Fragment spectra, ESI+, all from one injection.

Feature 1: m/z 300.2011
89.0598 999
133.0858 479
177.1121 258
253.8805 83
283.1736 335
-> [M+NH4]+ of C12H26O7: Hexaethylene glycol, OCCOCCOCCOCCOCCOCCO. Class: Organooxygen compounds. RT 1.7 min.
Peaks:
89.0598 = C4H9O2+
133.0858 = C6H13O3+ (C6H17NO4 lost)
Chance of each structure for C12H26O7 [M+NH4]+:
94% Hexaethylene glycol, OCCOCCOCCOCCOCCOCCO
6% none of these

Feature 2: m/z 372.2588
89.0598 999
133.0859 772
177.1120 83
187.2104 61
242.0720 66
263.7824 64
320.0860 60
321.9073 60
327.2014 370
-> C16H38NO8+; most likely C16H34O8 as [M+NH4]+. No structure assigned. Class: Organooxygen compounds. RT 2.2 min.
Peaks:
89.0598 = C4H9O2+
133.0859 = C6H13O3+
177.1120 = C8H17O4+ (C8H21NO4 lost)
327.2014 = C14H31O8+ (C2H7N lost)
Chance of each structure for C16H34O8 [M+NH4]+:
20% CCOCCOCCOCCOCCOCCOCCOCCO
80% none of these

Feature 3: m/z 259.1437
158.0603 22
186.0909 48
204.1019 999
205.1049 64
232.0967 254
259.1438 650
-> C15H19N2O2+; most likely C15H18N2O2 as [M+H]+. No structure assigned. RT 4.2 min.
Peaks:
186.0909 = C12H12NO+ (C3H7NO lost)
204.1019 = C12H14NO2+ (C3H5N lost)
259.1438 = C15H19N2O2+ (precursor)

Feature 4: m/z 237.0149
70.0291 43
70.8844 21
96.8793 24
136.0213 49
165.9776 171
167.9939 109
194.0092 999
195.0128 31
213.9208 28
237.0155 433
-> Best formula C10H8N2OS2 as [M+H]+; not identified further. RT 4.3 min.
Peaks:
70.0291 = C3H4NO+ (C7H5NS2 lost)
136.0213 = C7H6NS+ (C3H3NOS lost)
165.9776 = C7H4NS2+ (C3H5NO lost)
167.9939 = C7H6NS2+ (C3H3NO lost)
194.0092 = C9H8NS2+ (HNCO lost)
237.0155 = C10H9N2OS2+ (precursor)

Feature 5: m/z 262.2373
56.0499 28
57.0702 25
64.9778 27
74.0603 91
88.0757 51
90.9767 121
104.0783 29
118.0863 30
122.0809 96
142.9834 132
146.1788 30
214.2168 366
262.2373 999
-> Ion formula C14H32NO3+; adduct and structure open. Class: Organonitrogen compounds. RT 4.4 min.
Peaks:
56.0499 = C3H6N+
57.0702 = C4H9+
74.0603 = C3H8NO+ (C11H24O2 lost)
88.0757 = C4H10NO+ (C10H22O2 lost)
118.0863 = C5H12NO2+ (C9H20O lost)
122.0809 = C4H12NO3+ (C10H20 lost)
214.2168 = C13H28NO+ (CH4O2 lost)
262.2373 = C14H32NO3+ (precursor)
Chance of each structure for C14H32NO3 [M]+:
15% CCCCCCCCCC[N+](O)(CCO)CCO (in silico)
85% none of these

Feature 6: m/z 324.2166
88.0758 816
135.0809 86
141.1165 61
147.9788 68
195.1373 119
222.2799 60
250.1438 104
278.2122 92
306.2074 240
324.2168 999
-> Ion formula C18H30NO4+; adduct and structure open. RT 4.8 min.
Peaks:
88.0758 = C4H10NO+
135.0809 = C9H11O+ (C9H19NO3 lost)
195.1373 = C12H19O2+ (C6H11NO2 lost)
250.1438 = C14H20NO3+ (C4H10O lost)
278.2122 = C17H28NO2+ (CH2O2 lost)
306.2074 = C18H28NO3+ (H2O lost)
324.2168 = C18H30NO4+ (precursor)

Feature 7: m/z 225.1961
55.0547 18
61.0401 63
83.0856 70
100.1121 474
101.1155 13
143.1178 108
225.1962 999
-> [M+H]+ of C13H24N2O: Dicyclohexylurea, O=C(NC1CCCCC1)NC1CCCCC1. Class: Organic carbonic acids and derivatives. RT 4.8 min.
Peaks:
83.0856 = C6H11+ (C7H14N2O lost)
100.1121 = C6H14N+ (C7H11NO lost)
143.1178 = C7H15N2O+ (C6H10 lost)
225.1962 = C13H25N2O+ (precursor)
Chance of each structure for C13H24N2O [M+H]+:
99% Dicyclohexylurea, O=C(NC1CCCCC1)NC1CCCCC1
1% none of these

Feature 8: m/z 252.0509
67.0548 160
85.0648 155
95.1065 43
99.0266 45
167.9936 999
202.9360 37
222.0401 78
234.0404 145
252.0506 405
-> C12H14NOS2+; most likely C12H13NOS2 as [M+H]+. No structure assigned. Class: Benzothiazoles. RT 4.9 min.
Peaks:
67.0548 = C5H7+ (C7H7NOS2 lost)
85.0648 = C5H9O+ (C7H5NS2 lost)
99.0266 = C5H7S+ (C7H7NOS lost)
167.9936 = C7H6NS2+ (C5H8O lost)
222.0401 = C11H12NS2+ (CH2O lost)
234.0404 = C12H12NS2+ (H2O lost)
252.0506 = C12H14NOS2+ (precursor)

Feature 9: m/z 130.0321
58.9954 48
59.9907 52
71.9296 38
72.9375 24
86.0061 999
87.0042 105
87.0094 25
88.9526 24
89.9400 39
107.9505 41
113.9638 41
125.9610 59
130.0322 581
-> Ion formula C5H8NOS+; adduct and structure open. RT 5.2 min.
Peaks:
58.9954 = C2H3S+ (C3H5NO lost)
59.9907 = CH2NS+ (C4H6O lost)
86.0061 = C3H4NS+ (C2H4O lost)
130.0322 = C5H8NOS+ (precursor)

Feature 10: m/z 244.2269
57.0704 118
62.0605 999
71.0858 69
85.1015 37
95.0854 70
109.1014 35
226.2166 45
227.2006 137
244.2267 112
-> N-lauroylethanolamine, C14H29NO2, [M+H]+, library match (level 2). SMILES CCCCCCCCCCCC(=O)NCCO Branching and double-bond position are not determined by this spectrum. Compound class: Organonitrogen compounds. RT 5.7 min.
Peaks:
57.0704 = C4H9+ (C10H21NO2 lost)
62.0605 = C2H8NO+ (C12H22O lost)
71.0858 = C5H11+ (C9H19NO2 lost)
95.0854 = C7H11+ (C7H19NO2 lost)
109.1014 = C8H13+ (C6H17NO2 lost)
226.2166 = C14H28NO+ (H2O lost)
227.2006 = C14H27O2+ (NH3 lost)
244.2267 = C14H30NO2+ (precursor)

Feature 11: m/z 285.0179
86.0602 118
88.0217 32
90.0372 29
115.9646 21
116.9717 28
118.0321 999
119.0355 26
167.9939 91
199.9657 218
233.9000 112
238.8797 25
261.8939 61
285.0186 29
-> [M+H]+, C11H12N2OS3, c1ccc2sc(SSN3CCOCC3)nc2c1, 2-(Morpholinodithio)benzothiazole [level 2]. RT 5.9 min.
Peaks:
86.0602 = C4H8NO+ (C7H5NS3 lost)
88.0217 = C3H6NS+ (C8H7NOS2 lost)
90.0372 = C3H8NS+ (C8H5NOS2 lost)
118.0321 = C4H8NOS+ (C7H5NS2 lost)
167.9939 = C7H6NS2+ (C4H7NOS lost)
199.9657 = C7H6NS3+ (C4H7NO lost)
285.0186 = C11H13N2OS3+ (precursor)

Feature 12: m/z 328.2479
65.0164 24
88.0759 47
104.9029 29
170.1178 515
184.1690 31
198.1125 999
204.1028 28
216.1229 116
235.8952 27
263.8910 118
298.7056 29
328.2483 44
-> C18H34NO4+; most likely C18H33NO4 as [M+H]+. No structure assigned. RT 6.0 min.
Peaks:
88.0759 = C4H10NO+
170.1178 = C9H16NO2+ (C9H18O2 lost)
198.1125 = C10H16NO3+ (C8H18O lost)
216.1229 = C10H18NO4+ (C8H16 lost)
328.2483 = C18H34NO4+ (precursor)

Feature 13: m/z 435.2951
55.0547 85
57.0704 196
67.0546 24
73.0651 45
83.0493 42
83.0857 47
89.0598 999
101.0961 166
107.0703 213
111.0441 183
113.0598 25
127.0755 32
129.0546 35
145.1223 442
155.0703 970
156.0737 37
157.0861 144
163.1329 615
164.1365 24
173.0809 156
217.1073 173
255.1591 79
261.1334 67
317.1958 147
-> Putatively Bis[2-(2-butoxyethoxy)ethyl] hexandioate (C22H42O8, [M+H]+): O(CCCC)CCOCCOC(=O)CCCCC(=O)OCCOCCOCCCC. RT 6.4 min.
Peaks:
55.0547 = C4H7+
57.0704 = C4H9+
67.0546 = C5H7+
73.0651 = C4H9O+
83.0493 = C5H7O+
83.0857 = C6H11+
89.0598 = C4H9O2+
101.0961 = C6H13O+
107.0703 = C4H11O3+
111.0441 = C6H7O2+
113.0598 = C6H9O2+
127.0755 = C7H11O2+
129.0546 = C6H9O3+
145.1223 = C8H17O2+
155.0703 = C8H11O3+
157.0861 = C8H13O3+
163.1329 = C8H19O3+
173.0809 = C8H13O4+
217.1073 = C10H17O5+
261.1334 = C12H21O6+ (C10H22O2 lost)
317.1958 = C16H29O6+ (C6H14O2 lost)

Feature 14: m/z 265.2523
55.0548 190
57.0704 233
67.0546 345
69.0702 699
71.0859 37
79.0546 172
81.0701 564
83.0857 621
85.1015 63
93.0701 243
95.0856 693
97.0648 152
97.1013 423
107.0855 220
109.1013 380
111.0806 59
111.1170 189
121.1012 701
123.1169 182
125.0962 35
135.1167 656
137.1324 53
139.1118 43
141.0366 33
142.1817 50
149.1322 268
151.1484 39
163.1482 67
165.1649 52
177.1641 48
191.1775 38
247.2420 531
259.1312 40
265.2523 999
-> Ion formula C18H33O+; adduct and structure open. Class: Fatty Acyls. RT 6.4 min.
Peaks:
55.0548 = C4H7+
57.0704 = C4H9+
67.0546 = C5H7+ (C13H26O lost)
69.0702 = C5H9+ (C13H24O lost)
71.0859 = C5H11+ (C13H22O lost)
79.0546 = C6H7+ (C12H26O lost)
81.0701 = C6H9+ (C12H24O lost)
83.0857 = C6H11+ (C12H22O lost)
85.1015 = C6H13+ (C12H20O lost)
93.0701 = C7H9+ (C11H24O lost)
95.0856 = C7H11+ (C11H22O lost)
97.0648 = C6H9O+ (C12H24 lost)
97.1013 = C7H13+ (C11H20O lost)
107.0855 = C8H11+ (C10H22O lost)
109.1013 = C8H13+ (C10H20O lost)
111.0806 = C7H11O+ (C11H22 lost)
111.1170 = C8H15+ (C10H18O lost)
121.1012 = C9H13+ (C9H20O lost)
123.1169 = C9H15+ (C9H18O lost)
125.0962 = C8H13O+ (C10H20 lost)
135.1167 = C10H15+ (C8H18O lost)
137.1324 = C10H17+ (C8H16O lost)
139.1118 = C9H15O+ (C9H18 lost)
149.1322 = C11H17+ (C7H16O lost)
151.1484 = C11H19+ (C7H14O lost)
163.1482 = C12H19+ (C6H14O lost)
177.1641 = C13H21+ (C5H12O lost)
247.2420 = C18H31+ (H2O lost)
265.2523 = C18H33O+ (precursor)

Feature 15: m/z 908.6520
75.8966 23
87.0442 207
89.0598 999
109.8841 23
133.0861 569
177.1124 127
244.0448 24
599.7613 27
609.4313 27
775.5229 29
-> C44H94NO17+; most likely C44H90O17 as [M+NH4]+. No structure assigned. Class: Organooxygen compounds. RT 6.6 min.
Peaks:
87.0442 = C4H7O2+
89.0598 = C4H9O2+
133.0861 = C6H13O3+
177.1124 = C8H17O4+
Chance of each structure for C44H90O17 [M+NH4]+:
30% CCCCCCCCCCCCOCCOCCOCCOCCOCCOCCOCCOCCOCCOCCOCCOCCOCCOCCOCCOCCO
70% none of these

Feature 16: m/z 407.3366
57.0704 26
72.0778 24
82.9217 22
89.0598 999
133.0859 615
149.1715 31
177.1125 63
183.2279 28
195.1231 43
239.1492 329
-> Formula C22H46O6, ion [M+H]+. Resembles Laureth-5 (C(CCCCCCCCCC)COCCOCCOCCOCCOCCO) but not peak for peak; possibly an isomer. Chain, branch and double-bond positions are not determined. Compound class: Organic oxygen compounds / Organooxygen compounds. RT 6.7 min.
Peaks:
57.0704 = C4H9+
195.1231 = C8H19O5+
239.1492 = C10H23O6+ (C12H24 lost)

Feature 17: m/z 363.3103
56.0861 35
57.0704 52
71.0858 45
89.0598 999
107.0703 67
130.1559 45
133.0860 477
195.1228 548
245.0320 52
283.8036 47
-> C20H43O5+; most likely C20H42O5 as [M+H]+. No structure assigned. Class: Organooxygen compounds. RT 6.7 min.
Peaks:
57.0704 = C4H9+
71.0858 = C5H11+
107.0703 = C4H11O3+
195.1228 = C8H19O5+ (C12H24 lost)
Chance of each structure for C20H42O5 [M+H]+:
30% 3,6,9,12-Tetraoxatetracosan-1-ol, CCCCCCCCCCCCOCCOCCOCCOCCO
8% 2-[2-[2-(2-dodecan-2-yloxyethoxy)ethoxy]ethoxy]ethanol, CCCCCCCCCCC(C)OCCOCCOCCOCCO
62% none of these

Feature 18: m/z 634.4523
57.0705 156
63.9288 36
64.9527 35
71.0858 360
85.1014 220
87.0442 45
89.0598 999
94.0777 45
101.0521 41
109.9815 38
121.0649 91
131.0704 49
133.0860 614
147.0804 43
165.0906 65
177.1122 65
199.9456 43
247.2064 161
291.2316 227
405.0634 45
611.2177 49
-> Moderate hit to Nonoxynol-9, CCCCCCCCCc1ccc(OCCOCCOCCOCCOCCOCCOCCOCCOCCO)cc1; C33H60O10 as [M+NH4]+. The formula is firmer than the structure. Compound class: Phenol ethers. RT 6.8 min.
Peaks:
57.0705 = C4H9+
71.0858 = C5H11+
85.1014 = C6H13+
87.0442 = C4H7O2+
89.0598 = C4H9O2+
121.0649 = C8H9O+
131.0704 = C6H11O3+
133.0860 = C6H13O3+
147.0804 = C10H11O+
165.0906 = C10H13O2+
177.1122 = C8H17O4+
247.2064 = C17H27O+
291.2316 = C19H31O2+

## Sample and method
MS platform: Q Exactive
Study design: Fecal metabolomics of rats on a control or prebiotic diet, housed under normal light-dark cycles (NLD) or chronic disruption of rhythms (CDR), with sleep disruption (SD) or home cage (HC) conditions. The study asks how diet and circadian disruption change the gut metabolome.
Run type: blank
Data set: ONR Primary - Rat - fecal
